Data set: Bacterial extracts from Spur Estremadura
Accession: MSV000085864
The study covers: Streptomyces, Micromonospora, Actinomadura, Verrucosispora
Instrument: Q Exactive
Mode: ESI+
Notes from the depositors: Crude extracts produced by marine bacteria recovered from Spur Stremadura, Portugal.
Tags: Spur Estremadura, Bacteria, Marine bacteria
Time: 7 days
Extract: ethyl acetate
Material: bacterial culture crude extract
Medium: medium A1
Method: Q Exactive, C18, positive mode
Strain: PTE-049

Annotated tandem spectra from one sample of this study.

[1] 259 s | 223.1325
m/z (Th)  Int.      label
79.0548   16        C6H7+
81.0341   17        C5H5O+
81.0704   22        C6H9+
85.0653   13        C5H9O+
91.0546   13        C7H7+
93.0703   23        C7H9+
95.0496   10        C6H7O+
95.0860   24        C7H11+
97.0288   18        C5H5O2+
101.0238  8         C4H5O3+
105.0702  28        C8H9+
107.0494  17        C7H7O+
107.0858  24        C8H11+
109.0650  17        C7H9O+
111.0443  14        C6H7O2+
111.0807  11        C7H11O+
117.0700  12        C9H9+
119.0857  26        C9H11+
121.0649  15        C8H9O+
121.1013  16        C9H13+
123.0806  24        C8H11O+
123.1170  8         C9H15+
133.0648  27        C9H9O+ loss of C4H10O2
133.1012  17        C10H13+ loss of C3H6O3
135.1168  43        C10H15+ loss of C3H4O3
145.1011  46        C11H13+ loss of C2H6O3
149.1324  9         C11H17+ loss of C2H2O3
159.1167  34        C12H15+ loss of CH2O2 + H2O
163.1116  100       C11H15O+ loss of C2H4O2
167.1543  11
177.1271  19        C12H17O+ loss of CH2O2
181.1222  42        C11H17O2+ loss of C2H2O
187.1116  20        C13H15O+ loss of 2 H2O
195.1500  45
205.1220  27        C13H17O2+ loss of H2O
223.1328  27        C13H19O3+ precursor
Identity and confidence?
Ion formula C13H19O3+; adduct and structure open. (p = 1.00)

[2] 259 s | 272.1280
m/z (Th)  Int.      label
128.0618  2
130.0652  4         C9H8N+
131.0730  6
143.0855  3
144.0446  1
155.0489  2
167.0853  2
169.0654  1
171.0442  7         C11H7O2+
171.0803  37        C12H11O+
179.1066  2
185.0962  5         C13H13O+ loss of C3H5NO2
188.1069  16        C12H14NO+ loss of C4H4O2
195.0805  7         C14H11O+ loss of C2H7NO2
195.1377  2
197.1170  2
198.0676  2
209.1174  3
213.0909  100       C14H13O2+ loss of C2H5NO
218.9978  2
230.1175  75        C14H16NO2+ loss of C2H2O
230.9979  3
237.1483  1
272.1274  15        C16H18NO3+ precursor
Which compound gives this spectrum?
Ion formula C16H18NO3+; adduct and structure open. (p = 1.00)

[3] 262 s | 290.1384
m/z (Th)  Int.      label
94.0420   3
107.0501  1
107.0861  2
111.0448  3
115.0549  1
121.0656  1
128.0627  2
130.0657  2
132.1023  1
136.0618  6
143.0860  3
144.0813  3
155.0494  2
157.0664  1
161.1078  2
167.0856  1
169.0645  2
171.0441  7         C11H7O2+
171.0804  42        C12H11O+
185.0966  4
188.1067  17        C12H14NO+
191.1436  1
195.0806  8         C14H11O+ loss of C2H9NO3
198.0689  2
200.1425  1
203.1183  3
209.1536  1
213.0910  100       C14H13O2+ loss of C2H7NO2
230.1175  75        C14H16NO2+ loss of C2H4O2
237.1503  1
249.1124  2
249.1481  1
272.1278  10        C16H18NO3+ loss of H2O
272.1552  1
290.1388  2         C16H20NO4+ precursor
Identity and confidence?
Ion formula C16H20NO4+; adduct and structure open. (p = 0.99)

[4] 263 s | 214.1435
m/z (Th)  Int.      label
79.0549   4         C6H7+
81.0341   2
81.0705   4         C6H9+
83.0498   4         C5H7O+
85.0290   4
85.0653   36        C5H9O+
91.0546   20        C7H7+
93.0703   25        C7H9+
95.0495   6         C6H7O+
95.0859   5         C7H11+
97.0652   20        C6H9O+
97.1016   66        C7H13+
101.0237  91        C4H5O3+
105.0701  6         C8H9+
107.0497  4
107.0858  17        C8H11+
109.0649  3
109.1015  11        C8H13+
113.0602  3
117.0701  10        C9H9+ loss of C2H11NO3
119.0494  2
119.0857  38        C9H11+ loss of C2H9NO3
121.0649  37        C8H9O+ loss of C3H11NO2
123.0807  2
131.9298  6
133.0648  6         C9H9O+ loss of C2H11NO2
133.1012  43        C10H13+ loss of CH7NO3
137.0961  58        C9H13O+ loss of C2H7NO2
143.0854  19        C11H11+ loss of H9NO3
149.9401  10
151.1116  71        C10H15O+ loss of CH5NO2
161.0960  100       C11H13O+ loss of 2 H2O + NH3
169.1222  28        C10H17O2+ loss of CH3NO
172.9772  3
179.1066  59        C11H15O2+ loss of H2O + NH3
197.1171  92        C11H17O3+ loss of NH3
What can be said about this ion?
Ion C11H20NO3+, likely [M+NH4]+ of C11H16O3; structure open. (p = 0.96)

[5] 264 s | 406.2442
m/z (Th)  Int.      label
79.0546   3
81.0704   6         C6H9+
83.0496   4
83.0861   6         C6H11+
93.0703   6         C7H9+
95.0861   7         C7H11+
97.0288   2
107.0495  2
107.0859  9         C8H11+
109.0652  3
109.1015  3
111.0442  10        C6H7O2+
111.1168  2
121.0647  3
121.1013  4
123.1170  11        C9H15+
125.0598  6         C7H9O2+
127.0755  2
131.0858  3
135.0803  6         C9H11O+
135.1167  3
139.0754  7         C8H11O2+
147.1165  3
149.0958  4
149.1325  26        C11H17+
153.0908  7         C9H13O2+
163.1480  39        C12H19+
167.1065  2
173.1325  10        C13H17+
191.1429  47        C13H19O+
209.1535  100       C13H21O2+
227.1639  14        C13H23O3+
252.1015  4
282.1224  3
296.1402  2
353.2465  2
Which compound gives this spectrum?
Ion C19H36NO8+, likely [M+NH4]+ of C19H32O8; structure open. (p = 0.90)

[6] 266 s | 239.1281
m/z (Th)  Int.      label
79.0548   3
81.0704   5         C6H9+
85.0655   1
95.0860   6         C7H11+
97.0652   4         C6H9O+
105.0701  1
109.0650  4         C7H9O+
111.0445  3
125.0599  11        C7H9O2+
137.0597  100       C8H9O2+
147.1169  3
157.1012  2
161.0960  1
175.1117  15        C12H15O+ loss of CH2O2 + H2O
185.0963  2
193.1223  4
203.1066  12        C13H15O2+ loss of 2 H2O
203.1789  2
221.1172  19        C13H17O3+ loss of H2O
239.1277  5         C13H19O4+ precursor
What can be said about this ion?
Ion formula C13H19O4+; adduct and structure open. (p = 1.00)

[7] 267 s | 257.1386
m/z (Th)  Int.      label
75.1004   9
79.0548   2
81.0704   4         C6H9+
85.0652   1
95.0860   8         C7H11+
97.0652   3
109.0651  3
111.0443  3
125.0598  11        C7H9O2+
137.0597  100       C8H9O2+
140.0706  5
147.1165  1
157.1012  3
175.1117  17        C12H15O+ loss of CH6O4
185.0957  2
193.1223  4         C12H17O2+ loss of CH2O2 + H2O
203.1066  16        C13H15O2+ loss of 3 H2O
221.1171  39        C13H17O3+ loss of 2 H2O
239.1276  21        C13H19O4+ loss of H2O
Best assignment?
Ion C13H21O5+, likely [M+H]+ of C13H20O5; structure open. (p = 0.80)

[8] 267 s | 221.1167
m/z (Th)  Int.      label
79.0549   4
81.0705   11        C6H9+
90.9771   14
91.0547   2
93.0702   1
95.0859   2
97.0652   2
105.0702  2
107.0857  1
109.0650  8         C7H9O+
111.0442  2
119.0856  2
121.0650  34        C8H9O+
125.0598  9         C7H9O2+ loss of C6H8O
131.0857  1
132.0524  1
133.1013  1
137.0597  100       C8H9O2+ loss of C5H8O
138.0912  6
147.1168  3
157.1015  3
159.1171  1
161.0957  1
175.1116  9         C12H15O+ loss of CH2O2
180.1019  12
185.0963  1
193.1222  2
203.1032  6
203.1218  1
203.1800  2
221.1136  4
Best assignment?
Ion formula C13H17O3+; adduct and structure open. This ion alone may not settle the call. (p = 0.93)

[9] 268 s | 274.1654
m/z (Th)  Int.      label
79.0548   2
81.0705   2
84.0450   1
85.0652   2
95.0859   10        C7H11+
97.0651   3
109.0650  2
111.0444  3
125.0598  12        C7H9O2+
137.0597  100       C8H9O2+
147.1166  2
157.1010  2
175.1117  23        C12H15O+ loss of CH9NO4
179.1426  1
185.0963  2
193.1224  5         C12H17O2+ loss of CH7NO3
203.1065  22        C13H15O2+ loss of H9NO3
218.1024  2
221.1171  68        C13H17O3+ loss of 2 H2O + NH3
239.1276  86        C13H19O4+ loss of H2O + NH3
274.1674  1         C13H24NO5+ precursor
What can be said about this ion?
Ion C13H24NO5+, likely [M+NH4]+ of C13H20O5; structure open. (p = 0.94)

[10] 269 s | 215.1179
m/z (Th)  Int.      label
81.0701   1         C6H9+
85.0652   1         C5H9O+
93.0706   1         C7H9+
95.0859   1         C7H11+
97.0651   1         C6H9O+
103.1387  1
107.0495  13        C7H7O+
108.0531  1
108.0686  7         C6H8N2+•
109.0240  1
109.0764  22        C6H9N2+
109.1015  1
121.0763  3         C7H9N2+ loss of C6H6O
121.1012  2         C9H13+ loss of C4H2N2O
124.0851  1
132.9027  1
133.1011  2         C10H13+ loss of C3H2N2O
134.1042  2
137.0707  8         C7H9N2O+ loss of C6H6
138.0995  2
151.1116  2
152.1156  2
156.0806  4         C11H10N+ loss of C2H5NO
157.0865  1
161.1326  2
162.0994  3
169.1223  2
173.1067  2         C11H13N2+ loss of C2H2O
174.0915  1         C11H12NO+ loss of C2H3N
179.1066  1
179.1438  2
180.1100  3
187.1233  3         C12H15N2+ loss of CO
198.0910  1         C13H12NO+ loss of NH3
198.1205  2
215.1178  100       C13H15N2O+ precursor
Best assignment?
Ion C13H15N2O+, likely [M+H]+ of C13H14N2O; structure open. (p = 0.95).
Possible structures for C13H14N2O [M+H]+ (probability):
26% 2-[(4-aminoanilino)methyl]phenol, Nc1ccc(NCc2ccccc2O)cc1
74% something else

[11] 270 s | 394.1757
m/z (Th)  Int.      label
83.0494   2
90.9772   2
95.0496   30        C6H7O+
107.0495  2
111.0442  7         C6H7O2+
113.0713  2
126.0372  1
130.0653  5         C9H8N+
143.0607  5         C9H7N2+
157.0760  21        C10H9N2+
169.0760  16        C11H9N2+
171.0551  2
180.0806  18        C13H10N+
194.0629  1
205.0974  1
210.0913  6         C14H12NO+
222.0915  7         C15H12NO+
223.0992  14        C15H13NO+•
224.1065  5         C15H14NO+
233.0902  1
236.1063  6         C16H14NO+
238.1352  1
240.1127  5         C14H14N3O+
251.1172  2
254.1285  23        C15H16N3O+
259.1433  2
260.1471  7
266.1291  5         C16H16N3O+
282.1235  100       C16H16N3O2+
288.1041  2
294.1234  26        C17H16N3O2+
308.1765  1
308.2060  2
325.9831  1
348.1698  5         C21H22N3O2+ loss of CH2O2
376.1648  40        C22H22N3O3+ loss of H2O
What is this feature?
Ion C22H24N3O4+, likely [M+H]+ of C22H23N3O4; structure open. (p = 0.91)

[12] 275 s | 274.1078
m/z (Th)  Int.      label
83.0497   3         C5H7O+
95.0860   2         C7H11+
97.0289   3         C5H5O2+
97.0652   5         C6H9O+
109.1017  2
111.0443  4         C6H7O2+
120.0445  3         C7H6NO+
123.0805  7         C8H11O+
132.0444  1         C8H6NO+
132.0810  3         C9H10N+
136.0757  10        C8H10NO+
137.0596  5         C8H9O2+
139.0391  2         C7H7O3+
144.0809  2         C10H10N+
158.0967  3         C11H12N+
160.0756  35        C10H10NO+
162.0549  21        C9H8NO2+
162.0913  2         C10H12NO+
176.0708  2         C10H10NO2+ loss of C5H6O2
178.0862  23        C10H12NO2+ loss of C5H4O2
190.0862  15        C11H12NO2+ loss of C4H4O2
200.1077  2         C13H14NO+ loss of C2H2O3
204.0661  4         C11H10NO3+ loss of C4H6O
221.1185  3
221.1539  2
221.1897  2
228.1019  2         C14H14NO2+ loss of CH2O2
233.1142  11
238.1220  1
239.1274  4
239.1636  3
246.1121  4         C14H16NO3+ loss of CO
256.0968  2         C15H14NO3+ loss of H2O
256.1325  13
259.1205  2
274.1073  100       C15H16NO4+ precursor
Which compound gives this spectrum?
Best ion formula, uncertain: C15H16NO4+. (p = 0.83)
